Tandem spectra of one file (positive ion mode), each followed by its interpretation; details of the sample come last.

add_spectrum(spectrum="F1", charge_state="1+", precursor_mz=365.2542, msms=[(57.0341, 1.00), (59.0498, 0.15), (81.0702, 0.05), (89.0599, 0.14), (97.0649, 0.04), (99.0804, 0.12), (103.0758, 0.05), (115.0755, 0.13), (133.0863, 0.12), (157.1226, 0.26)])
Ion formula C18H37O7+; adduct and structure open. Another ion of the same compound would help confirm this. Retention time: 436 s.
Assigned peaks: 157.1226 C9H17O2+; 133.0863 C6H13O3+; 115.0755 C6H11O2+; 103.0758 C5H11O2+; 99.0804 C6H11O+; 89.0599 C4H9O2+; 81.0702 C6H9+; 59.0498 C3H7O+; 57.0341 C3H5O+

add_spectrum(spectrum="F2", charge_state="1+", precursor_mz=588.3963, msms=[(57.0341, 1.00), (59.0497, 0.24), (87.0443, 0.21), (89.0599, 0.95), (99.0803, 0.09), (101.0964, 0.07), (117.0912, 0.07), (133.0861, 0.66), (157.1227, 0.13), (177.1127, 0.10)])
C27H58NO12+; most likely C27H54O12 as [M+NH4]+. No structure assigned. Retention time: 442 s.
Assigned peaks: 177.1127 C8H17O4+; 157.1227 C9H17O2+; 133.0861 C6H13O3+; 117.0912 C6H13O2+; 101.0964 C6H13O+; 99.0803 C6H11O+; 89.0599 C4H9O2+; 87.0443 C4H7O2+; 59.0497 C3H7O+; 57.0341 C3H5O+

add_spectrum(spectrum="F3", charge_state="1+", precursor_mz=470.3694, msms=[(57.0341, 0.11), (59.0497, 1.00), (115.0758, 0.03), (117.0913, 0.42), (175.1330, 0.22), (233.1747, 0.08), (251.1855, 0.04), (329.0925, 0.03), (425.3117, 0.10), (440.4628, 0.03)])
C23H52NO8+; most likely C23H48O8 as [M+NH4]+. No structure assigned. Likely class: Organooxygen compounds. Retention time: 445 s.
Assigned peaks: 425.3117 C21H45O8+ loss of C2H7N; 233.1747 C12H25O4+; 175.1330 C9H19O3+; 117.0913 C6H13O2+; 59.0497 C3H7O+; 57.0341 C3H5O+
Structure candidates for C23H48O8 [M+NH4]+, most likely first: CCOCC(C)OCC(C)OCC(C)OCC(C)OCC(C)OCC(C)OCC(C)O 19%; CCOC(C)COC(C)COC(C)COC(C)COC(C)COC(C)COC(C)CO 18%; something else 63%

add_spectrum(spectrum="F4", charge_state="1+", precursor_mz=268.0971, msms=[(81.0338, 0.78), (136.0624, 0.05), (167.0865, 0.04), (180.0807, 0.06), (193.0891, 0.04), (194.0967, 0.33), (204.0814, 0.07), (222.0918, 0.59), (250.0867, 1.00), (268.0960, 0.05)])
C16H14NO3+; most likely C16H13NO3 as [M+H]+. No structure assigned. Retention time: 446 s.
Assigned peaks: 268.0960 C16H14NO3+ (precursor); 250.0867 C16H12NO2+ loss of H2O; 222.0918 C15H12NO+ loss of CH2O2; 204.0814 C15H10N+ loss of CH2O2 + H2O; 194.0967 C14H12N+ loss of C2H2O3; 180.0807 C13H10N+ loss of C3H4O3; 81.0338 C5H5O+

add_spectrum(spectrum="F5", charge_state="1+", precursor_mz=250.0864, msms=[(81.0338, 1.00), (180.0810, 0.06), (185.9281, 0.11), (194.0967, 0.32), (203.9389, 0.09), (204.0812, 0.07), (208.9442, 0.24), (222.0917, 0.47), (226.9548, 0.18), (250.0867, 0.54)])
Ion formula C16H12NO2+; adduct and structure open. Retention time: 446 s.
Assigned peaks: 250.0867 C16H12NO2+ (precursor); 222.0917 C15H12NO+ loss of CO; 204.0812 C15H10N+ loss of CH2O2; 194.0967 C14H12N+ loss of C2O2; 180.0810 C13H10N+ loss of C3H2O2; 81.0338 C5H5O+

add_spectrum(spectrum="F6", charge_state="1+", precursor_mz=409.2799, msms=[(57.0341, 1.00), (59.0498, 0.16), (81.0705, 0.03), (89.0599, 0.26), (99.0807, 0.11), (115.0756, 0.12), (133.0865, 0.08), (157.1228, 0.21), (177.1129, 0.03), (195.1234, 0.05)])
C20H41O8+; most likely C20H40O8 as [M+H]+. No structure assigned. Retention time: 447 s.
Assigned peaks: 195.1234 C8H19O5+; 157.1228 C9H17O2+; 133.0865 C6H13O3+; 115.0756 C6H11O2+; 99.0807 C6H11O+; 89.0599 C4H9O2+; 59.0498 C3H7O+; 57.0341 C3H5O+
Structure candidates for C20H40O8 [M+H]+, most likely first: C=CCOCC(C)OCC(C)OCC(C)OCCOCCOCCOCCO (in silico) 18%; something else 82%

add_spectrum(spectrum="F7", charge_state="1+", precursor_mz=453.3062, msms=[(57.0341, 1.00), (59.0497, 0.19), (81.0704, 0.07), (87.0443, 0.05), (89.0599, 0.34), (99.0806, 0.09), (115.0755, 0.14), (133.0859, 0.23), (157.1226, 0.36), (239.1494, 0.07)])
Ion formula C22H45O9+; adduct and structure open. Another ion of the same compound would help confirm this. Retention time: 455 s.
Assigned peaks: 239.1494 C10H23O6+; 157.1226 C9H17O2+; 133.0859 C6H13O3+; 115.0755 C6H11O2+; 99.0806 C6H11O+; 89.0599 C4H9O2+; 87.0443 C4H7O2+; 81.0704 C6H9+; 59.0497 C3H7O+; 57.0341 C3H5O+

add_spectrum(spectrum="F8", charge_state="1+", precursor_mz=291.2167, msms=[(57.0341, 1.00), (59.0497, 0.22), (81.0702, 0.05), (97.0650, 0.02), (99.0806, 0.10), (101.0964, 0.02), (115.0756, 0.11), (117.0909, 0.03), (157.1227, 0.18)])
Ion formula C15H31O5+; adduct and structure open. Retention time: 458 s.
Assigned peaks: 157.1227 C9H17O2+; 115.0756 C6H11O2+; 99.0806 C6H11O+; 81.0702 C6H9+; 59.0497 C3H7O+; 57.0341 C3H5O+

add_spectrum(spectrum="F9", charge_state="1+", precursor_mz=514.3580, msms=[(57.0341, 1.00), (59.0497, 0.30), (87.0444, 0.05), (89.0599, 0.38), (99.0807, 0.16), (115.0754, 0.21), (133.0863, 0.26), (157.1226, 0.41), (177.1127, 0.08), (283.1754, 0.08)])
C24H52NO10+; most likely C24H48O10 as [M+NH4]+. No structure assigned. Likely class: Organooxygen compounds. Retention time: 461 s.
Assigned peaks: 283.1754 C12H27O7+; 177.1127 C8H17O4+; 157.1226 C9H17O2+; 133.0863 C6H13O3+; 115.0754 C6H11O2+; 99.0807 C6H11O+; 89.0599 C4H9O2+; 87.0444 C4H7O2+; 59.0497 C3H7O+; 57.0341 C3H5O+
Structure candidates for C24H48O10 [M+NH4]+, most likely first: C=CCOCC(C)OCC(C)OCC(C)OCCOCCOCCOCCOCCOCCO (in silico) 17%; something else 83%

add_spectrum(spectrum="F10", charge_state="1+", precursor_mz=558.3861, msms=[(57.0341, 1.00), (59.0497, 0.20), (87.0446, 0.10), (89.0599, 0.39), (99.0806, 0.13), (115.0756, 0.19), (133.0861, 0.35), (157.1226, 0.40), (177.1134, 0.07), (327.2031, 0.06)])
C26H56NO11+; most likely C26H52O11 as [M+NH4]+. No structure assigned. Likely class: Organooxygen compounds. Retention time: 468 s.
Assigned peaks: 157.1226 C9H17O2+; 133.0861 C6H13O3+; 115.0756 C6H11O2+; 99.0806 C6H11O+; 89.0599 C4H9O2+; 87.0446 C4H7O2+; 59.0497 C3H7O+; 57.0341 C3H5O+
Structure candidates for C26H52O11 [M+NH4]+, most likely first: C=CCOCC(C)OCC(C)OCC(C)OCCOCCOCCOCCOCCOCCOCCO (in silico) 18%; something else 82%

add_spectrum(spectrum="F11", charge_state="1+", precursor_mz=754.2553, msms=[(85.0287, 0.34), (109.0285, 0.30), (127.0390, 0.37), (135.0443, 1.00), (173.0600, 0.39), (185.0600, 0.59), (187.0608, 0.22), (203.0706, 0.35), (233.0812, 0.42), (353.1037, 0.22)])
C34H44NO18+; most likely C34H40O18 as [M+NH4]+. No structure assigned. Likely class: Lignan glycosides. Retention time: 474 s.
Assigned peaks: 233.0812 C13H13O4+; 203.0706 C12H11O3+; 187.0608 C8H11O5+; 185.0600 C12H9O2+; 173.0600 C11H9O2+; 135.0443 C8H7O2+; 127.0390 C6H7O3+; 109.0285 C6H5O2+; 85.0287 C4H5O2+

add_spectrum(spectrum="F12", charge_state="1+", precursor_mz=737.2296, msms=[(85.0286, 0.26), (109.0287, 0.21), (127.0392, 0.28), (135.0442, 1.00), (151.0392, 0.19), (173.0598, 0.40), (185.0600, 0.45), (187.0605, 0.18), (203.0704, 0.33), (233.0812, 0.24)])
Ion formula C34H41O18+; adduct and structure open. Likely class: Lignan glycosides. Retention time: 475 s.
Assigned peaks: 233.0812 C13H13O4+; 203.0704 C12H11O3+; 187.0605 C8H11O5+; 185.0600 C12H9O2+; 173.0598 C11H9O2+; 151.0392 C8H7O3+; 135.0442 C8H7O2+; 127.0392 C6H7O3+; 109.0287 C6H5O2+; 85.0286 C4H5O2+

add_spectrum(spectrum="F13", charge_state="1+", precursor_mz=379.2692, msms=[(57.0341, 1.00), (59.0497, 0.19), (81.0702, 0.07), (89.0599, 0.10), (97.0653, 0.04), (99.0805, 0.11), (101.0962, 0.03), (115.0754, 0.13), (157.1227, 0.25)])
Ion formula probably C19H39O7+. Likely class: Organooxygen compounds. Retention time: 475 s.
Assigned peaks: 157.1227 C9H17O2+; 115.0754 C6H11O2+; 99.0805 C6H11O+; 89.0599 C4H9O2+; 81.0702 C6H9+; 59.0497 C3H7O+; 57.0341 C3H5O+

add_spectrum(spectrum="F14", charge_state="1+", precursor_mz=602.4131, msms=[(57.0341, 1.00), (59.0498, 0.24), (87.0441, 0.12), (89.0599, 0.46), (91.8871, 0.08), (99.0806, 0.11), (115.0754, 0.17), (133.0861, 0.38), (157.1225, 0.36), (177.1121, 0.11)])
C28H60NO12+; most likely C28H56O12 as [M+NH4]+. No structure assigned. Retention time: 476 s.
Assigned peaks: 177.1121 C8H17O4+; 157.1225 C9H17O2+; 133.0861 C6H13O3+; 115.0754 C6H11O2+; 99.0806 C6H11O+; 89.0599 C4H9O2+; 87.0441 C4H7O2+; 59.0498 C3H7O+; 57.0341 C3H5O+
Structure candidates for C28H56O12 [M+NH4]+, most likely first: C=CCOCC(C)OCC(C)OCC(C)OCCOCCOCCOCCOCCOCCOCCOCCO (in silico) 16%; something else 84%

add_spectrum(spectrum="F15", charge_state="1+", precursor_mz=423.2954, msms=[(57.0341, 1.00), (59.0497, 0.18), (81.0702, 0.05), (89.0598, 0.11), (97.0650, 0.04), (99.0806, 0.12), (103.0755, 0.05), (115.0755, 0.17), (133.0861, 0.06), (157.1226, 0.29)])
C21H43O8+; most likely C21H42O8 as [M+H]+. No structure assigned. Likely class: Organooxygen compounds. Retention time: 483 s.
Assigned peaks: 157.1226 C9H17O2+; 133.0861 C6H13O3+; 115.0755 C6H11O2+; 103.0755 C5H11O2+; 99.0806 C6H11O+; 89.0598 C4H9O2+; 81.0702 C6H9+; 59.0497 C3H7O+; 57.0341 C3H5O+
Structure candidates for C21H42O8 [M+H]+, most likely first: C=CCOCC(C)OCC(C)OCC(C)OCC(C)OCCOCCOCCO (in silico) 15%; something else 85%

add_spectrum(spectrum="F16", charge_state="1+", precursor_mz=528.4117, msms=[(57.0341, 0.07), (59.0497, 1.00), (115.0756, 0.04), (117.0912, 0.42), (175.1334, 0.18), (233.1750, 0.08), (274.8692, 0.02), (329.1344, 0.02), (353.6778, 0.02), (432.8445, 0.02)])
C26H58NO9+; most likely C26H54O9 as [M+NH4]+. No structure assigned. Likely class: Organooxygen compounds. Retention time: 486 s.
Assigned peaks: 233.1750 C12H25O4+; 175.1334 C9H19O3+; 117.0912 C6H13O2+; 59.0497 C3H7O+; 57.0341 C3H5O+
Structure candidates for C26H54O9 [M+NH4]+, most likely first: CCOC(C)COC(C)COC(C)COC(C)COC(C)COC(C)COC(C)COC(C)CO 35%; CCOCC(C)OCC(C)OCC(C)OCC(C)OCC(C)OCC(C)OCC(C)OCC(C)O 19%; something else 46%

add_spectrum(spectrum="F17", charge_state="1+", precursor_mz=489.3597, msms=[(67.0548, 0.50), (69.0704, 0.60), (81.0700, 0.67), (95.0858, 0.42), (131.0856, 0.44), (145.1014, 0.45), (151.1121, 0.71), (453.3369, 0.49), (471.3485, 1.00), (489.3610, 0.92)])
Level 3: related to the [M+H-2H2O]+ ion of 2alpha,3beta,12alpha,21,24(R),25-Hexahydroxylanost-8-ene, CC(C)(O)C(O)CCC(CO)C1CCC2(C)C3=C(CC(O)C12C)C1(C)CC(O)C(O)C(C)(C)C1CC3, with +O (+15.9949 Da). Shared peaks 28, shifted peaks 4. That gives C30H49O5+. The formula is firmer than the structure. Retention time: 491 s.
Assigned peaks: 489.3610 C30H49O5+ (precursor); 471.3485 C30H47O4+ loss of H2O; 453.3369 C30H45O3+ loss of 2 H2O; 145.1014 C11H13+; 131.0856 C10H11+; 95.0858 C7H11+; 81.0700 C6H9+; 69.0704 C5H9+; 67.0548 C5H7+

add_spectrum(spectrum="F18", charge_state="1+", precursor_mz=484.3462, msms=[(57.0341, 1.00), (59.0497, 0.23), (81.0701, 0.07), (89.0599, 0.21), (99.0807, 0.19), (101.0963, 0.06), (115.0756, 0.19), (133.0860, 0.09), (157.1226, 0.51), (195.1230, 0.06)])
C23H50NO9+; most likely C23H46O9 as [M+NH4]+. No structure assigned. Retention time: 492 s.
Assigned peaks: 195.1230 C8H19O5+; 157.1226 C9H17O2+; 133.0860 C6H13O3+; 115.0756 C6H11O2+; 101.0963 C6H13O+; 99.0807 C6H11O+; 89.0599 C4H9O2+; 81.0701 C6H9+; 59.0497 C3H7O+; 57.0341 C3H5O+
Structure candidates for C23H46O9 [M+NH4]+, most likely first: C=CCOCC(C)OCC(C)OCC(C)OCC(C)OCCOCCOCCOCCO (in silico) 15%; something else 85%

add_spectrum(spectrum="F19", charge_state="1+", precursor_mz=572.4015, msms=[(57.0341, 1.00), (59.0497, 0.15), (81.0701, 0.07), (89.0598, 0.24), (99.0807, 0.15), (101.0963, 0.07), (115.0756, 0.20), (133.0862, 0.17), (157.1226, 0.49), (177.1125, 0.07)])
C27H58NO11+; most likely C27H54O11 as [M+NH4]+. No structure assigned. Retention time: 503 s.
Assigned peaks: 177.1125 C8H17O4+; 157.1226 C9H17O2+; 133.0862 C6H13O3+; 115.0756 C6H11O2+; 101.0963 C6H13O+; 99.0807 C6H11O+; 89.0598 C4H9O2+; 81.0701 C6H9+; 59.0497 C3H7O+; 57.0341 C3H5O+
Structure candidates for C27H54O11 [M+NH4]+, most likely first: C=CCOCC(C)OCC(C)OCC(C)OCC(C)OCCOCCOCCOCCOCCOCCO (in silico) 18%; something else 82%

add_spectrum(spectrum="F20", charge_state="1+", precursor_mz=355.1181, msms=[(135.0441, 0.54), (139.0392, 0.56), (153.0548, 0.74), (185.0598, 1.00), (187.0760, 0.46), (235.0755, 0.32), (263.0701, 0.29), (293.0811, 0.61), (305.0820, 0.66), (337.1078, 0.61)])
Ion formula C20H19O6+; adduct and structure open. Retention time: 507 s.
Assigned peaks: 337.1078 C20H17O5+ loss of H2O; 305.0820 C19H13O4+ loss of CH6O2; 293.0811 C18H13O4+ loss of C2H6O2; 263.0701 C17H11O3+ loss of C3H8O3; 235.0755 C16H11O2+; 187.0760 C12H11O2+; 185.0598 C12H9O2+; 153.0548 C8H9O3+; 139.0392 C7H7O3+; 135.0441 C8H7O2+

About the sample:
MS platform: Q Exactive
Method: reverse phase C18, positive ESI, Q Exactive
Material: Buns
Extract: methanol-water 1:1
Project: Burger ingredients common human diet
Keywords: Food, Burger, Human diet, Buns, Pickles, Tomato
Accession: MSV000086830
